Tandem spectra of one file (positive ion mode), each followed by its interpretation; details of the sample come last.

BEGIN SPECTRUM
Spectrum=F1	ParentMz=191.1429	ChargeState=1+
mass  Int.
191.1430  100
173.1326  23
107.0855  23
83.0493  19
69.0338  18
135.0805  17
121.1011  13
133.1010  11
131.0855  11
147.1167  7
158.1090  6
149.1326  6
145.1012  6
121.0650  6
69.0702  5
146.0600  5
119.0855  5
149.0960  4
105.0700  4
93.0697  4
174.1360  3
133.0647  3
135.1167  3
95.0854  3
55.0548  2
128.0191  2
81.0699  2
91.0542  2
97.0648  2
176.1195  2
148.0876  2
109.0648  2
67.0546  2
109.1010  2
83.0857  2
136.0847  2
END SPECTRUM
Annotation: Likely formula C13H18O ([M+H]+, ion C13H19O+). Likely class: Organooxygen compounds. Confidence 0.73. RT 286 s.
Chance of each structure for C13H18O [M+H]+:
- 4-[(E)-but-2-enylidene]-3,5,5-trimethylcyclohex-2-en-1-one, CC=CC=C1C(C)=CC(=O)CC1(C)C, p=0.18
- Damascenone, CC=CC(=O)C1=C(C)C=CCC1(C)C, p=0.18
- 1,5,9-trimethylbicyclo[4.3.1]deca-4,8-dien-3-one, CC1=CC(=O)CC2(C)CC1CC=C2C, p=0.04
- 4,8,8a-trimethyl-1,4a,5,6-tetrahydronaphthalen-2-one, CC1=CC(=O)CC2(C)C(C)=CCCC12, p=0.04
- 5,5,7-trimethyl-3,4,4a,6-tetrahydronaphthalen-2-one, CC1=CC2=CC(=O)CCC2C(C)(C)C1, p=0.03
- other, p=0.53
Fragment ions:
- 191.1430: precursor
- 173.1326: C13H17+
- 158.1090: C12H14+•
- 149.1326: C11H17+
- 149.0960: C10H13O+
- 147.1167: C11H15+
- 145.1012: C11H13+
- 135.1167: C10H15+
- 135.0805: C9H11O+
- 133.1010: C10H13+
- 133.0647: C9H9O+
- 131.0855: C10H11+
- 121.1011: C9H13+
- 121.0650: C8H9O+
- 119.0855: C9H11+
- 109.1010: C8H13+
- 109.0648: C7H9O+
- 107.0855: C8H11+
- 105.0700: C8H9+
- 97.0648: C6H9O+
- 95.0854: C7H11+
- 93.0697: C7H9+
- 91.0542: C7H7+
- 83.0857: C6H11+
- 83.0493: C5H7O+
- 81.0699: C6H9+
- 69.0702: C5H9+
- 69.0338: C4H5O+
- 67.0546: C5H7+
- 55.0548: C4H7+

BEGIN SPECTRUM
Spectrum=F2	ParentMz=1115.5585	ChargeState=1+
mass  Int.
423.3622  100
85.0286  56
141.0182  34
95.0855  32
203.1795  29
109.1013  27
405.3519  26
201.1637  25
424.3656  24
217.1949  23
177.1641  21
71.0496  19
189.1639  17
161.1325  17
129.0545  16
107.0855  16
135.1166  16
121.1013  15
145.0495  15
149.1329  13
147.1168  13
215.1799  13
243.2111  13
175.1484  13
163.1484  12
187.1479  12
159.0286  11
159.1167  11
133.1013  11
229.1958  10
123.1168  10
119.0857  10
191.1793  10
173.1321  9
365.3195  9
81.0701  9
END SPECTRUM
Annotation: Composition C55H87O23+; not identified further. Confidence 0.92. RT 275 s.
Fragment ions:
- 423.3622: C30H47O+
- 405.3519: C30H45+
- 365.3195: C27H41+
- 243.2111: C18H27+
- 229.1958: C17H25+
- 217.1949: C16H25+
- 215.1799: C16H23+
- 203.1795: C15H23+
- 201.1637: C15H21+
- 191.1793: C14H23+
- 189.1639: C14H21+
- 187.1479: C14H19+
- 177.1641: C13H21+
- 175.1484: C13H19+
- 173.1321: C13H17+
- 163.1484: C12H19+
- 161.1325: C12H17+
- 159.1167: C12H15+
- 159.0286: C6H7O5+
- 149.1329: C11H17+
- 147.1168: C11H15+
- 145.0495: C6H9O4+
- 141.0182: C6H5O4+
- 135.1166: C10H15+
- 133.1013: C10H13+
- 129.0545: C6H9O3+
- 123.1168: C9H15+
- 121.1013: C9H13+
- 119.0857: C9H11+
- 109.1013: C8H13+
- 107.0855: C8H11+
- 95.0855: C7H11+
- 85.0286: C4H5O2+
- 81.0701: C6H9+
- 71.0496: C4H7O+

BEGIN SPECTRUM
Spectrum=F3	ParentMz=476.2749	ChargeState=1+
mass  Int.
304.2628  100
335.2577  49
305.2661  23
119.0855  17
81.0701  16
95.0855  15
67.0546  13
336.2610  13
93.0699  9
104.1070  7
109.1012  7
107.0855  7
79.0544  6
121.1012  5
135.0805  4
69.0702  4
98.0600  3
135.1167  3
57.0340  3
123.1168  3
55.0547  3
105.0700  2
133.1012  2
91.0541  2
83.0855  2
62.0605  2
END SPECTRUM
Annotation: lysophosphatidylethanolamine; LPE 18:3; C23H42NO7P; [M+H]+. RT 290 s.
Fragment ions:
- 335.2577: C21H35O3+
- 304.2628: C20H34NO+
- 135.0805: C9H11O+
- 121.1012: C9H13+
- 119.0855: C9H11+
- 109.1012: C8H13+
- 107.0855: C8H11+
- 95.0855: C7H11+
- 93.0699: C7H9+
- 81.0701: C6H9+
- 79.0544: C6H7+
- 69.0702: C5H9+
- 67.0546: C5H7+

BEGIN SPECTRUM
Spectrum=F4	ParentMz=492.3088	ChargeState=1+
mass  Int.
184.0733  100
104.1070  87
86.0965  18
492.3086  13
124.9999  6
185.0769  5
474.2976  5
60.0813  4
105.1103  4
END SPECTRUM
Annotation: lysophosphatidylcholine; LPC 16:2; C24H46NO7P; [M+H]+. RT 288 s.
Fragment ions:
- 492.3086: precursor
- 474.2976: C24H45NO6P+
- 184.0733: C5H15NO4P+
- 124.9999: C2H6O4P+
- 104.1070: C5H14NO+
- 86.0965: C5H12N+
- 60.0813: C3H10N+

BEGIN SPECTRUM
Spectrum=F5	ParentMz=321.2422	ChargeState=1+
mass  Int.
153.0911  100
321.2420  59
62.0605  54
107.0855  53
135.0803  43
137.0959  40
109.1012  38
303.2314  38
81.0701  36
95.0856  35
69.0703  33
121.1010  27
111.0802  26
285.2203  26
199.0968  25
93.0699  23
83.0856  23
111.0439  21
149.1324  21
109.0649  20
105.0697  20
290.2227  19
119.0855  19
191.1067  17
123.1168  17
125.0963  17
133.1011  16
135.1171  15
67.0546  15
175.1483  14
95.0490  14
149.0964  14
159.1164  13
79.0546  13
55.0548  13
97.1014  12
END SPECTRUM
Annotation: Composition C20H33O3+; not identified further. Confidence 1.00. RT 274 s.
Fragment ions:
- 321.2420: precursor
- 303.2314: C20H31O2+
- 290.2227: C19H30O2+•
- 285.2203: C20H29O+
- 191.1067: C12H15O2+
- 175.1483: C13H19+
- 159.1164: C12H15+
- 153.0911: C9H13O2+
- 149.1324: C11H17+
- 149.0964: C10H13O+
- 137.0959: C9H13O+
- 135.1171: C10H15+
- 135.0803: C9H11O+
- 133.1011: C10H13+
- 125.0963: C8H13O+
- 123.1168: C9H15+
- 121.1010: C9H13+
- 119.0855: C9H11+
- 111.0802: C7H11O+
- 111.0439: C6H7O2+
- 109.1012: C8H13+
- 109.0649: C7H9O+
- 107.0855: C8H11+
- 105.0697: C8H9+
- 97.1014: C7H13+
- 95.0856: C7H11+
- 95.0490: C6H7O+
- 93.0699: C7H9+
- 83.0856: C6H11+
- 81.0701: C6H9+
- 79.0546: C6H7+
- 69.0703: C5H9+
- 67.0546: C5H7+
- 55.0548: C4H7+

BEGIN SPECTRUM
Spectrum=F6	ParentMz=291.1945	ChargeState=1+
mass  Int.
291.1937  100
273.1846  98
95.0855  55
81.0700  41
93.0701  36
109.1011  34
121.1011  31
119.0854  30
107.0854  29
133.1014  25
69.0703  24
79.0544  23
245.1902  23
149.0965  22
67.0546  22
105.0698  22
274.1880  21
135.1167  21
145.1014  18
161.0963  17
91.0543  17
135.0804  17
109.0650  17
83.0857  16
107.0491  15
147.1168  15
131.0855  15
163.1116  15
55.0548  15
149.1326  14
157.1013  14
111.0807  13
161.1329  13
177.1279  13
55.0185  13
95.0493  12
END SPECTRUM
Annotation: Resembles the [M+H-2H2O]+ spectrum of FA 18:2;O3 (m/z 293.2111); the precursor differs by -H2. (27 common, 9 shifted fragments) That gives C18H27O3+. The link is tentative. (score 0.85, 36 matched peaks). RT 289 s.
Fragment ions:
- 291.1937: precursor
- 273.1846: C18H25O2+
- 245.1902: C17H25O+
- 163.1116: C11H15O+
- 161.1329: C12H17+
- 161.0963: C11H13O+
- 157.1013: C12H13+
- 149.1326: C11H17+
- 149.0965: C10H13O+
- 147.1168: C11H15+
- 145.1014: C11H13+
- 135.1167: C10H15+
- 135.0804: C9H11O+
- 133.1014: C10H13+
- 131.0855: C10H11+
- 121.1011: C9H13+
- 119.0854: C9H11+
- 109.1011: C8H13+
- 109.0650: C7H9O+
- 107.0854: C8H11+
- 107.0491: C7H7O+
- 105.0698: C8H9+
- 95.0855: C7H11+
- 95.0493: C6H7O+
- 93.0701: C7H9+
- 91.0543: C7H7+
- 83.0857: C6H11+
- 81.0700: C6H9+
- 79.0544: C6H7+
- 69.0703: C5H9+
- 67.0546: C5H7+
- 55.0548: C4H7+
- 55.0185: C3H3O+

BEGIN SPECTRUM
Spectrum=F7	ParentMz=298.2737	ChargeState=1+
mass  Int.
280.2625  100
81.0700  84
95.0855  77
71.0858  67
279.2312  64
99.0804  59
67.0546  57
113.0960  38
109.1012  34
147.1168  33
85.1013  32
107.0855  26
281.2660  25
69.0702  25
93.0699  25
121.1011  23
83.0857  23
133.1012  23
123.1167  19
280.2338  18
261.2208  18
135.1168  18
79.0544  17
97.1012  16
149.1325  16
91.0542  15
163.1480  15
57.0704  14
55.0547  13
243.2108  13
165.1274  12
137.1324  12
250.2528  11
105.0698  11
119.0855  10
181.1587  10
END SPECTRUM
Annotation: Composition C18H36NO2+; not identified further. Confidence 1.00. RT 289 s.
Fragment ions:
- 280.2625: C18H34NO+
- 250.2528: C17H32N+
- 181.1587: C12H21O+
- 163.1480: C12H19+
- 149.1325: C11H17+
- 147.1168: C11H15+
- 137.1324: C10H17+
- 135.1168: C10H15+
- 133.1012: C10H13+
- 123.1167: C9H15+
- 121.1011: C9H13+
- 119.0855: C9H11+
- 113.0960: C7H13O+
- 109.1012: C8H13+
- 107.0855: C8H11+
- 105.0698: C8H9+
- 99.0804: C6H11O+
- 97.1012: C7H13+
- 95.0855: C7H11+
- 93.0699: C7H9+
- 91.0542: C7H7+
- 85.1013: C6H13+
- 83.0857: C6H11+
- 81.0700: C6H9+
- 79.0544: C6H7+
- 71.0858: C5H11+
- 69.0702: C5H9+
- 67.0546: C5H7+
- 57.0704: C4H9+
- 55.0547: C4H7+

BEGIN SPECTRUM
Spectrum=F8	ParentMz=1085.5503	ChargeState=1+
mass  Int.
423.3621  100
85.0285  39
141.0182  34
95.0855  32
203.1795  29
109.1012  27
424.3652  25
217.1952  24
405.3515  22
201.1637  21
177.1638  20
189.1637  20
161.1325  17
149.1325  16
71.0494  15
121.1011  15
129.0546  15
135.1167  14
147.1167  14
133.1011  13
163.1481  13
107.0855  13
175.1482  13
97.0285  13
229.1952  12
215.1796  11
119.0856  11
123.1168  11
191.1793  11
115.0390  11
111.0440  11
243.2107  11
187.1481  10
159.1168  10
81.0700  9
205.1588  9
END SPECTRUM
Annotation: Composition C54H85O22+; not identified further. Confidence 0.99. RT 291 s.
Fragment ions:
- 423.3621: C30H47O+
- 405.3515: C30H45+
- 243.2107: C18H27+
- 229.1952: C17H25+
- 217.1952: C16H25+
- 215.1796: C16H23+
- 205.1588: C14H21O+
- 203.1795: C15H23+
- 201.1637: C15H21+
- 191.1793: C14H23+
- 189.1637: C14H21+
- 187.1481: C14H19+
- 177.1638: C13H21+
- 175.1482: C13H19+
- 163.1481: C12H19+
- 161.1325: C12H17+
- 159.1168: C12H15+
- 149.1325: C11H17+
- 147.1167: C11H15+
- 141.0182: C6H5O4+
- 135.1167: C10H15+
- 133.1011: C10H13+
- 129.0546: C6H9O3+
- 123.1168: C9H15+
- 121.1011: C9H13+
- 119.0856: C9H11+
- 115.0390: C5H7O3+
- 111.0440: C6H7O2+
- 109.1012: C8H13+
- 107.0855: C8H11+
- 97.0285: C5H5O2+
- 95.0855: C7H11+
- 85.0285: C4H5O2+
- 81.0700: C6H9+
- 71.0494: C4H7O+

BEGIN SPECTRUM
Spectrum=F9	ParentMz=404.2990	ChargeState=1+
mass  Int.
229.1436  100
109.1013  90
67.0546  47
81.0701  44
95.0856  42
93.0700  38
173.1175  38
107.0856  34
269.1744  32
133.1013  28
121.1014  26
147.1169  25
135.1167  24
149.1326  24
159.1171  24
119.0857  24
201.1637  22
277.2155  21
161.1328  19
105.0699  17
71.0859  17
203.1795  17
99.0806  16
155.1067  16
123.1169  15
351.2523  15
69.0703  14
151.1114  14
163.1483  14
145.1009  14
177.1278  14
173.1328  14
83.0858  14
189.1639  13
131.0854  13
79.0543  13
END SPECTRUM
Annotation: Likely formula C21H38O6 ([M+NH4]+, ion C21H42NO6+). Confidence 0.94. RT 281 s.
Fragment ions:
- 351.2523: C21H35O4+
- 277.2155: C18H29O2+
- 229.1436: C12H21O4+
- 203.1795: C15H23+
- 201.1637: C15H21+
- 189.1639: C14H21+
- 177.1278: C12H17O+
- 173.1328: C13H17+
- 173.1175: C9H17O3+
- 163.1483: C12H19+
- 161.1328: C12H17+
- 159.1171: C12H15+
- 155.1067: C9H15O2+
- 151.1114: C10H15O+
- 149.1326: C11H17+
- 147.1169: C11H15+
- 145.1009: C11H13+
- 135.1167: C10H15+
- 133.1013: C10H13+
- 131.0854: C10H11+
- 123.1169: C9H15+
- 121.1014: C9H13+
- 119.0857: C9H11+
- 109.1013: C8H13+
- 107.0856: C8H11+
- 105.0699: C8H9+
- 99.0806: C6H11O+
- 95.0856: C7H11+
- 93.0700: C7H9+
- 83.0858: C6H11+
- 81.0701: C6H9+
- 79.0543: C6H7+
- 71.0859: C5H11+
- 69.0703: C5H9+
- 67.0546: C5H7+

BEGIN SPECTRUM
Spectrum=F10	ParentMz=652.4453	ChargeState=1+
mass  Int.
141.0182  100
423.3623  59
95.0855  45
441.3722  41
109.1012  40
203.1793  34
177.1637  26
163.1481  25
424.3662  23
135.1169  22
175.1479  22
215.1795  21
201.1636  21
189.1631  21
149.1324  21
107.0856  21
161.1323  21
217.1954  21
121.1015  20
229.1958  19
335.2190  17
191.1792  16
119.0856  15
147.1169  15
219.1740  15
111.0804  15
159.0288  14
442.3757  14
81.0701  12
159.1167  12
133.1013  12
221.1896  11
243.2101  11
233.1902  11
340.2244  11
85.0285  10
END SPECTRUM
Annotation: Likely formula C36H58O9 ([M+NH4]+, ion C36H62NO9+). Confidence 0.96. RT 287 s.
Fragment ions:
- 441.3722: C30H49O2+
- 423.3623: C30H47O+
- 340.2244: C19H32O5+•
- 243.2101: C18H27+
- 233.1902: C16H25O+
- 229.1958: C17H25+
- 221.1896: C15H25O+
- 219.1740: C15H23O+
- 217.1954: C16H25+
- 215.1795: C16H23+
- 203.1793: C15H23+
- 201.1636: C15H21+
- 191.1792: C14H23+
- 189.1631: C14H21+
- 177.1637: C13H21+
- 175.1479: C13H19+
- 163.1481: C12H19+
- 161.1323: C12H17+
- 159.1167: C12H15+
- 159.0288: C6H7O5+
- 149.1324: C11H17+
- 147.1169: C11H15+
- 141.0182: C6H5O4+
- 135.1169: C10H15+
- 133.1013: C10H13+
- 121.1015: C9H13+
- 119.0856: C9H11+
- 111.0804: C7H11O+
- 109.1012: C8H13+
- 107.0856: C8H11+
- 95.0855: C7H11+
- 85.0285: C4H5O2+
- 81.0701: C6H9+

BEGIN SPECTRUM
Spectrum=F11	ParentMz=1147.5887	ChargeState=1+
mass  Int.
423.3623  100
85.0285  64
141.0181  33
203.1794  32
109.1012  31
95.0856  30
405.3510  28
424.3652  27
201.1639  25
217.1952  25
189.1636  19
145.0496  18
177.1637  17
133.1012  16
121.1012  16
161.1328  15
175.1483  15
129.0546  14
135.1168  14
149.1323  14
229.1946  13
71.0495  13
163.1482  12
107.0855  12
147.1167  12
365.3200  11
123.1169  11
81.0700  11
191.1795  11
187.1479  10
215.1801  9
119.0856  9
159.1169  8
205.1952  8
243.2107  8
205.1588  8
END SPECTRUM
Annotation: Composition C56H91O24+; not identified further. Likely class: Prenol lipids. Confidence 0.98. RT 274 s.
Fragment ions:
- 423.3623: C30H47O+
- 405.3510: C30H45+
- 365.3200: C27H41+
- 243.2107: C18H27+
- 229.1946: C17H25+
- 217.1952: C16H25+
- 215.1801: C16H23+
- 205.1952: C15H25+
- 205.1588: C14H21O+
- 203.1794: C15H23+
- 201.1639: C15H21+
- 191.1795: C14H23+
- 189.1636: C14H21+
- 187.1479: C14H19+
- 177.1637: C13H21+
- 175.1483: C13H19+
- 163.1482: C12H19+
- 161.1328: C12H17+
- 159.1169: C12H15+
- 149.1323: C11H17+
- 147.1167: C11H15+
- 145.0496: C6H9O4+
- 141.0181: C6H5O4+
- 135.1168: C10H15+
- 133.1012: C10H13+
- 129.0546: C6H9O3+
- 123.1169: C9H15+
- 121.1012: C9H13+
- 119.0856: C9H11+
- 109.1012: C8H13+
- 107.0855: C8H11+
- 95.0856: C7H11+
- 85.0285: C4H5O2+
- 81.0700: C6H9+
- 71.0495: C4H7O+

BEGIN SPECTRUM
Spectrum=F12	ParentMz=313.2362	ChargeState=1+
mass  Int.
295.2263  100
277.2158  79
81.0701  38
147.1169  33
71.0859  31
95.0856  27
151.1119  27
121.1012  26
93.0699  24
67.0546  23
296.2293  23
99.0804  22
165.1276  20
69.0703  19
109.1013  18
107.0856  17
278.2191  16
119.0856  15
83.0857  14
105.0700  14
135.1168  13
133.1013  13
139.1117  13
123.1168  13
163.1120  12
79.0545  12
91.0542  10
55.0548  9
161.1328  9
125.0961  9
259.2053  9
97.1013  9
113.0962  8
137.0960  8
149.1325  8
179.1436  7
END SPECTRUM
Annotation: Likely formula C18H32O4 ([M+H]+, ion C18H33O4+). Confidence 0.90. RT 288 s.
Fragment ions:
- 295.2263: C18H31O3+
- 277.2158: C18H29O2+
- 259.2053: C18H27O+
- 179.1436: C12H19O+
- 165.1276: C11H17O+
- 163.1120: C11H15O+
- 161.1328: C12H17+
- 151.1119: C10H15O+
- 149.1325: C11H17+
- 147.1169: C11H15+
- 139.1117: C9H15O+
- 137.0960: C9H13O+
- 135.1168: C10H15+
- 133.1013: C10H13+
- 125.0961: C8H13O+
- 123.1168: C9H15+
- 121.1012: C9H13+
- 119.0856: C9H11+
- 113.0962: C7H13O+
- 109.1013: C8H13+
- 107.0856: C8H11+
- 105.0700: C8H9+
- 99.0804: C6H11O+
- 97.1013: C7H13+
- 95.0856: C7H11+
- 93.0699: C7H9+
- 91.0542: C7H7+
- 83.0857: C6H11+
- 81.0701: C6H9+
- 79.0545: C6H7+
- 71.0859: C5H11+
- 69.0703: C5H9+
- 67.0546: C5H7+
- 55.0548: C4H7+

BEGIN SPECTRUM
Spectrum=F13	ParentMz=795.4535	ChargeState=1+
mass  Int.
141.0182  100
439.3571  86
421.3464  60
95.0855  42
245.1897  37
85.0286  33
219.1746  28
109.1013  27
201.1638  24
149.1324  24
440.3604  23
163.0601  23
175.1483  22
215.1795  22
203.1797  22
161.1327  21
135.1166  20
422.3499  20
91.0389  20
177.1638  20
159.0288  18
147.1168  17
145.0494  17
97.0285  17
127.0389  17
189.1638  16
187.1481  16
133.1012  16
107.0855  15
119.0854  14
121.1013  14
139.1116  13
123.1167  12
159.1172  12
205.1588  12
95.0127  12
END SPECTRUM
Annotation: Formula C42H66O14, ion [M+H]+. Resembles Olean-12-en-28-oic acid, 3-[(3-O-beta-D-glucopyranosyl-beta-D-glucopyranuronosyl)oxy]-, (3beta)- (CC1(C)CCC2(C(=O)O)CCC3(C)C(=CCC4C5(C)CCC(OC6OC(C(=O)O)C(O)C(OC7OC(CO)C(O)C(O)C7O)C6O)C(C)(C)C5CCC43C)C2C1) but not peak for peak; possibly an isomer. Could also be Wedelin (CC1(C)CCC2(C(=O)OC3OC(CO)C(O)C(O)C3O)CCC3(C)C(=CCC4C5(C)CCC(OC6OC(C(=O)O)C(O)C(O)C6O)C(C)(C)C5CCC43C)C2C1). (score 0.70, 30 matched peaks). RT 271 s.
Fragment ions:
- 439.3571: C30H47O2+
- 215.1795: C16H23+
- 203.1797: C15H23+
- 201.1638: C15H21+
- 189.1638: C14H21+
- 177.1638: C13H21+
- 175.1483: C13H19+
- 163.0601: C6H11O5+
- 161.1327: C12H17+
- 159.0288: C6H7O5+
- 149.1324: C11H17+
- 147.1168: C11H15+
- 145.0494: C6H9O4+
- 141.0182: C6H5O4+
- 135.1166: C10H15+
- 133.1012: C10H13+
- 127.0389: C6H7O3+
- 123.1167: C9H15+
- 121.1013: C9H13+
- 119.0854: C9H11+
- 109.1013: C8H13+
- 107.0855: C8H11+
- 97.0285: C5H5O2+
- 95.0855: C7H11+
- 91.0389: C3H7O3+
- 85.0286: C4H5O2+

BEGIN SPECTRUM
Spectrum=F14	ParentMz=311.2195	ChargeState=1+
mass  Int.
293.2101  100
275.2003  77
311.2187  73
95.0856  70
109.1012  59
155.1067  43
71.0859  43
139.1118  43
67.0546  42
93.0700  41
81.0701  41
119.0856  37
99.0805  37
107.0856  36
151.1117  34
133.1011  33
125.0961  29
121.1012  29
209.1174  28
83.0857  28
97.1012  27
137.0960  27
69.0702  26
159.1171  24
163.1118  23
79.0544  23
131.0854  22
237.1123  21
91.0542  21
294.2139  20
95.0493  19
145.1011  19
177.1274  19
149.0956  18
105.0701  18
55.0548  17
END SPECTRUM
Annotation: No confident match or formula. RT 274 s.

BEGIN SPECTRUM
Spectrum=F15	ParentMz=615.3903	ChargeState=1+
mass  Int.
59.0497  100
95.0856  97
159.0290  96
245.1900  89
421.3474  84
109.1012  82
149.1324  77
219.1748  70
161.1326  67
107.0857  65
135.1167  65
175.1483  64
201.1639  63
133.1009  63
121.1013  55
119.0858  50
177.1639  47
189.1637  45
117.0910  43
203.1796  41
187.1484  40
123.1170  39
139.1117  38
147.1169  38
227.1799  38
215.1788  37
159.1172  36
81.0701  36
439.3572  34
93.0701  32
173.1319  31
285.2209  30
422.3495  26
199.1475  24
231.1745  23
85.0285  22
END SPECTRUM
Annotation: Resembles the [M+H]+ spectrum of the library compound (CC(=O)OCC1(C)C(OC(C)=O)CCC2(C)CC3CCC4C(=CC(=O)C5C(C)(C)C(OC(C)=O)CCC45C)CC3(C)CC21, m/z 599.3942); the precursor differs by +O. 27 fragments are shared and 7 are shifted. So [M+H]+ of C36H54O8. Reads as an extra oxygen (hydroxylated or oxidized form). The scaffold is a hypothesis. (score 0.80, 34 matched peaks). RT 279 s.
Fragment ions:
- 439.3572: C30H47O2+
- 421.3474: C30H45O+
- 245.1900: C17H25O+
- 231.1745: C16H23O+
- 227.1799: C17H23+
- 219.1748: C15H23O+
- 215.1788: C16H23+
- 203.1796: C15H23+
- 201.1639: C15H21+
- 199.1475: C15H19+
- 189.1637: C14H21+
- 187.1484: C14H19+
- 177.1639: C13H21+
- 175.1483: C13H19+
- 173.1319: C13H17+
- 161.1326: C12H17+
- 159.1172: C12H15+
- 149.1324: C11H17+
- 147.1169: C11H15+
- 139.1117: C9H15O+
- 135.1167: C10H15+
- 133.1009: C10H13+
- 123.1170: C9H15+
- 121.1013: C9H13+
- 119.0858: C9H11+
- 109.1012: C8H13+
- 107.0857: C8H11+
- 95.0856: C7H11+
- 93.0701: C7H9+
- 85.0285: C4H5O2+
- 81.0701: C6H9+

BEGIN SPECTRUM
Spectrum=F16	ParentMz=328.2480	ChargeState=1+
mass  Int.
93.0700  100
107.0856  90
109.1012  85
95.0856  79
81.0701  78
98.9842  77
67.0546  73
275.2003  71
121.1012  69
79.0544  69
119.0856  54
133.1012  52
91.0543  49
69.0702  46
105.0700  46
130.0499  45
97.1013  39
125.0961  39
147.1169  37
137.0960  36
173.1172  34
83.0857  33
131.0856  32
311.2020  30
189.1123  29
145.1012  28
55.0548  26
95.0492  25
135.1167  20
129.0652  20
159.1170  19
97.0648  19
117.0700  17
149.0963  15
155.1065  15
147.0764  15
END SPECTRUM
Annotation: Composition C18H34NO4+; not identified further. Confidence 1.00. RT 278 s.
Fragment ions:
- 275.2003: C18H27O2+
- 189.1123: C9H17O4+
- 173.1172: C9H17O3+
- 159.1170: C12H15+
- 155.1065: C9H15O2+
- 149.0963: C10H13O+
- 147.1169: C11H15+
- 145.1012: C11H13+
- 137.0960: C9H13O+
- 135.1167: C10H15+
- 133.1012: C10H13+
- 131.0856: C10H11+
- 125.0961: C8H13O+
- 121.1012: C9H13+
- 119.0856: C9H11+
- 117.0700: C9H9+
- 109.1012: C8H13+
- 107.0856: C8H11+
- 105.0700: C8H9+
- 97.1013: C7H13+
- 97.0648: C6H9O+
- 95.0856: C7H11+
- 95.0492: C6H7O+
- 93.0700: C7H9+
- 91.0543: C7H7+
- 83.0857: C6H11+
- 81.0701: C6H9+
- 79.0544: C6H7+
- 69.0702: C5H9+
- 67.0546: C5H7+
- 55.0548: C4H7+

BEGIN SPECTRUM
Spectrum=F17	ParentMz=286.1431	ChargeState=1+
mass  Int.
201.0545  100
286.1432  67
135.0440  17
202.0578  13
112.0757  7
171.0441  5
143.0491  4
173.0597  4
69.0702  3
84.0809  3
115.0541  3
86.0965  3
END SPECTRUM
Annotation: Level 2: Piperine | C17H19NO3 | [M+H]+ | O=C(C=CC=Cc1ccc2c(c1)OCO2)N1CCCCC1. (Alkaloids and derivatives). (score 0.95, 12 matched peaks). RT 278 s.
Fragment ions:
- 286.1432: precursor
- 201.0545: C12H9O3+ (*C(=O)C=CC=Cc1ccc2c(c1)OCO2)
- 173.0597: C11H9O2+ (*C=CC=Cc1ccc2c(c1)OCO2)
- 171.0441: C11H7O2+
- 143.0491: C10H7O+
- 135.0440: C8H7O2+
- 115.0541: C9H7+
- 112.0757: C6H10NO+ (*C(=O)N1CCCCC1)
- 86.0965: C5H12N+ (*N1CCCCC1)
- 84.0809: C5H10N+ tetrahydropyridinium (piperidine type)
- 69.0702: C5H9+

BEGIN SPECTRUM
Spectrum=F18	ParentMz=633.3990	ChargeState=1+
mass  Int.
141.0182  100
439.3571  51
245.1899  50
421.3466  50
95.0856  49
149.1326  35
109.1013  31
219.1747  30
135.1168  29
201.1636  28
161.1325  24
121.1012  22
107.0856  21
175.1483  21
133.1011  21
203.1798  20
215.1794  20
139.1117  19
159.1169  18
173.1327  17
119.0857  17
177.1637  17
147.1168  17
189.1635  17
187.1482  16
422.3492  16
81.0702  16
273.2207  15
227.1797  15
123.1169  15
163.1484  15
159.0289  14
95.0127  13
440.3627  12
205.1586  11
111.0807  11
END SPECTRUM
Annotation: Composition C36H57O9+; not identified further. Confidence 0.94. RT 279 s.
Fragment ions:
- 439.3571: C30H47O2+
- 421.3466: C30H45O+
- 273.2207: C19H29O+
- 245.1899: C17H25O+
- 227.1797: C17H23+
- 219.1747: C15H23O+
- 215.1794: C16H23+
- 205.1586: C14H21O+
- 203.1798: C15H23+
- 201.1636: C15H21+
- 189.1635: C14H21+
- 187.1482: C14H19+
- 177.1637: C13H21+
- 175.1483: C13H19+
- 173.1327: C13H17+
- 163.1484: C12H19+
- 161.1325: C12H17+
- 159.1169: C12H15+
- 159.0289: C6H7O5+
- 149.1326: C11H17+
- 147.1168: C11H15+
- 141.0182: C6H5O4+
- 139.1117: C9H15O+
- 135.1168: C10H15+
- 133.1011: C10H13+
- 123.1169: C9H15+
- 121.1012: C9H13+
- 119.0857: C9H11+
- 111.0807: C7H11O+
- 109.1013: C8H13+
- 107.0856: C8H11+
- 95.0856: C7H11+
- 95.0127: C5H3O2+
- 81.0702: C6H9+

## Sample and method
Source: Mus musculus
Acquired on: Q Exactive
Study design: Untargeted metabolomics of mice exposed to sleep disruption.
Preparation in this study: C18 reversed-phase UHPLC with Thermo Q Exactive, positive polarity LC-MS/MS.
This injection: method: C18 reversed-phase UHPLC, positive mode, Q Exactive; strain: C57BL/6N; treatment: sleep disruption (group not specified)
Study: ONR MouseStudy
